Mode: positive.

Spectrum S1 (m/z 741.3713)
123.039 22
137.054 15
181.086 10 C10H13O3+
183.057 7
184.072 100 C7H10N3O3+
185.074 12
193.083 11 C6H13N2O5+
195.101 9
209.079 15 C5H14N4O3P+
237.107 9
251.126 13
255.121 15
265.138 7
267.119 13
283.117 6
309.170 7
325.158 7
329.156 10
369.190 8
381.191 19
383.198 7
397.183 9
Interpretation: Level 4: C28H62N4O14PS+. RT 778 s.

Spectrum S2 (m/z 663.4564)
123.038 12
137.057 9
209.083 5
237.106 5
255.120 9
313.163 6
323.182 5
329.161 5
341.164 7
363.182 5
383.144 10
439.203 40 C26H32O4P+
440.208 11
495.267 100 C30H40O4P+
496.272 25
497.275 5
551.330 47 C34H48O4P+
552.338 18 C34H49O4P+•
553.330 5
607.398 13
608.397 12 C38H57O4P+•
663.457 6 C42H64O4P+ (precursor)
Interpretation: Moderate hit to Tris(2,4-di-tert-butylphenyl)phosphate, CC(C)(C)c1ccc(OP(=O)(Oc2ccc(C(C)(C)C)cc2C(C)(C)C)Oc2ccc(C(C)(C)C)cc2C(C)(C)C)c(C(C)(C)C)c1; C42H63O4P as [M+H]+. The formula is firmer than the structure. Class: Organic acids and derivatives / Organic phosphoric acids and derivatives. RT 825 s.

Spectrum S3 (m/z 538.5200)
123.037 7
137.054 6
181.084 6
193.083 5
235.092 4
235.131 5
237.108 7
252.268 11 C17H34N+
264.269 100 C18H34N+
265.273 19
279.122 5
282.280 21 C18H36NO+
Interpretation: Head-group and chain ions give ceramide: Cer 18:1;O2/16:0, C34H67NO3, [M+H]+. RT 782 s.

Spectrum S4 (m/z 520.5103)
123.040 28
137.056 9
163.071 7
183.064 8
193.079 11
209.079 8
221.112 7
237.109 13
249.107 9
252.267 15 C17H34N+
255.121 9
264.268 100 C18H34N+
265.271 25
267.123 9
277.145 10
279.124 13
282.278 24 C18H36NO+
283.284 10
295.153 8
319.155 7
347.250 7
517.388 12
Interpretation: Lipid: Cer 18:1;O2/16:0 (C34H67NO3, [M+H-H2O]+). RT 780 s.

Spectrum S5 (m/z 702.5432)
95.082 6
97.061 6
123.039 6
149.131 6
181.083 6
184.073 26 C5H15NO4P+
195.097 5
209.078 4
252.269 13 C17H34N+
264.269 100 C18H34N+
265.272 26
266.281 12
279.266 9
282.279 17 C18H36NO+
337.274 41 C21H37O3+
338.282 8
339.290 46 C21H39O3+
340.295 12
364.259 9 C18H39NO4P+
365.264 4
520.510 8 C34H66NO2+
Interpretation: Ion formula C39H77NO7P+; adduct and structure open. RT 715 s.

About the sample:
Organism: Homo sapiens
MS platform: maXis
Method: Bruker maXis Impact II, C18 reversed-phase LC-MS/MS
Extract: ethyl acetate and methanol
Material: sputum
Clinical group: cystic fibrosis
Data set: Longitudinal CF Sputum Samples
